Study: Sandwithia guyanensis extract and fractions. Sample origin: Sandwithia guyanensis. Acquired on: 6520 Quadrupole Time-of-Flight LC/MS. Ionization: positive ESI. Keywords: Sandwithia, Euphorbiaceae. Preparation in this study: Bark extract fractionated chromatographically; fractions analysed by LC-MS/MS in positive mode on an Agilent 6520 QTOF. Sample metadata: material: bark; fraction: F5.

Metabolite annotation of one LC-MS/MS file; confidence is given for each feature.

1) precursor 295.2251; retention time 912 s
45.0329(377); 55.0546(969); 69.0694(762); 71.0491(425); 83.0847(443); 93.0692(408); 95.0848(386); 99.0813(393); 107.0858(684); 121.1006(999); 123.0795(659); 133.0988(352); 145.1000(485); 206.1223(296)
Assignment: Composition C18H31O3+; not identified further. Confidence 0.98.
Candidates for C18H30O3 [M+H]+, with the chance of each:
  juvenile hormone I, CCC(=CCCC(C)=CC(=O)OC)CCC1OC1(C)CC: 13%
  something else: 87%
Peak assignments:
  45.0329: C2H5O+
  55.0546: C4H7+
  69.0694: C5H9+
  71.0491: C4H7O+
  83.0847: C6H11+
  93.0692: C7H9+
  95.0848: C7H11+
  99.0813: C6H11O+
  107.0858: C8H11+
  123.0795: C8H11O+

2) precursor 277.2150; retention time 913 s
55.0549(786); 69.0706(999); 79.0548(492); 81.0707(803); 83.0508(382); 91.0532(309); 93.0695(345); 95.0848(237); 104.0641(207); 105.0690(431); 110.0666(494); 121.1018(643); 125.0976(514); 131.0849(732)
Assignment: Composition C18H29O2+; not identified further. Confidence 1.00.
Peak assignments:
  55.0549: C4H7+
  69.0706: C5H9+
  79.0548: C6H7+
  81.0707: C6H9+
  93.0695: C7H9+
  95.0848: C7H11+
  105.0690: C8H9+
  131.0849: C10H11+

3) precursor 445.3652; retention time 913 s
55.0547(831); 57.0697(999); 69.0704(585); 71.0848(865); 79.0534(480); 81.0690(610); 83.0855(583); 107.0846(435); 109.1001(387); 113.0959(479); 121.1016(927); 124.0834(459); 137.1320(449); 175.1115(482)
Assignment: Composition C29H49O3+; not identified further. Confidence 0.94.
Peak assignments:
  55.0547: C4H7+
  57.0697: C4H9+
  69.0704: C5H9+
  71.0848: C5H11+
  79.0534: C6H7+
  81.0690: C6H9+
  83.0855: C6H11+
  107.0846: C8H11+
  113.0959: C7H13O+
  137.1320: C10H17+
  175.1115: C12H15O+

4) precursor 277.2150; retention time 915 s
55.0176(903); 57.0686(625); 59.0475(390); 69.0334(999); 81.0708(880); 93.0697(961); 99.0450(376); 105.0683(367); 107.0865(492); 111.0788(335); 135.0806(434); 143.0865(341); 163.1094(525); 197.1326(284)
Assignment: Composition C18H29O2+; not identified further. Confidence 0.99.
Candidates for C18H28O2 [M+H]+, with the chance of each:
  Bolandiol, CC12CCC3C4CCC(O)C=C4CCC3C1CCC2O: 23%
  19-Nor-5-androstenediol, CC12CCC3C4CCC(O)CC4=CCC3C1CCC2O: 10%
  something else: 67%
Peak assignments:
  55.0176: C3H3O+
  69.0334: C4H5O+
  81.0708: C6H9+
  93.0697: C7H9+
  99.0450: C5H7O2+
  107.0865: C8H11+
  135.0806: C9H11O+
  143.0865: C11H11+
  197.1326: C15H17+ loss of C3H12O2

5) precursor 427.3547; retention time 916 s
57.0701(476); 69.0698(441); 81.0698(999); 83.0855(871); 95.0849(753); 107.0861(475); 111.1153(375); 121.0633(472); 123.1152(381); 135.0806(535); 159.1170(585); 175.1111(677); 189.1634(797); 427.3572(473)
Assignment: Composition C29H47O2+; not identified further. Confidence 0.99.
Peak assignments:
  57.0701: C4H9+
  69.0698: C5H9+
  81.0698: C6H9+
  83.0855: C6H11+
  95.0849: C7H11+
  107.0861: C8H11+
  135.0806: C9H11O+
  159.1170: C12H15+
  175.1111: C12H15O+
  189.1634: C14H21+
  427.3572: precursor

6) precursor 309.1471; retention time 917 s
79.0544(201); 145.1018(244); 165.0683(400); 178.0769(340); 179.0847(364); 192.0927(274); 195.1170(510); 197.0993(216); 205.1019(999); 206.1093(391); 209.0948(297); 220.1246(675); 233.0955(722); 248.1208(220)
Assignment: Composition C20H21O3+; not identified further. Confidence 0.98.
Peak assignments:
  79.0544: C6H7+
  145.1018: C11H13+
  178.0769: C14H10+•
  179.0847: C14H11+
  192.0927: C15H12+•
  195.1170: C15H15+
  205.1019: C16H13+
  206.1093: C16H14+•
  220.1246: C17H16+•
  233.0955: C17H13O+ loss of C3H8O2
  248.1208: C18H16O+•

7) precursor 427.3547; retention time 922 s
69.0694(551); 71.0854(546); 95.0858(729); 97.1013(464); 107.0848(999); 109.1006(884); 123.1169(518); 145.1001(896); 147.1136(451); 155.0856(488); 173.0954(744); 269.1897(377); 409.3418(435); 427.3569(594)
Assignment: Composition C29H47O2+; not identified further. Confidence 0.99.
Peak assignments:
  69.0694: C5H9+
  71.0854: C5H11+
  95.0858: C7H11+
  97.1013: C7H13+
  107.0848: C8H11+
  109.1006: C8H13+
  123.1169: C9H15+
  155.0856: C12H11+
  173.0954: C12H13O+
  269.1897: C19H25O+
  427.3569: precursor

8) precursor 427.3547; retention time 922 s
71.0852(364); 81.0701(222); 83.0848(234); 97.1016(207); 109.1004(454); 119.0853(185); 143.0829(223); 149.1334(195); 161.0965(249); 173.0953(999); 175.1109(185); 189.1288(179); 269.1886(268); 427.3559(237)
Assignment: Composition C29H47O2+; not identified further. Confidence 0.96.
Candidates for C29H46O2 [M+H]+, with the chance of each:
  7-Oxostigmasterol, CCC(C=CC(C)C1CCC2C3C(=O)C=C4CC(O)CCC4(C)C3CCC12C)C(C)C: 5%
  C=C(C)C(CC)CCC(C)C1CCC2C3C(=O)C=C4CC(O)CCC4(C)C3CCC12C: 4%
  CC(C)C1C(C)C1CC(C)C1CCC2C3CC=C4C(=O)C(O)CCC4(C)C3CCC12C: 3%
  something else: 88%
Peak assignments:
  71.0852: C5H11+
  81.0701: C6H9+
  83.0848: C6H11+
  97.1016: C7H13+
  109.1004: C8H13+
  119.0853: C9H11+
  149.1334: C11H17+
  161.0965: C11H13O+
  173.0953: C12H13O+
  175.1109: C12H15O+
  427.3559: precursor
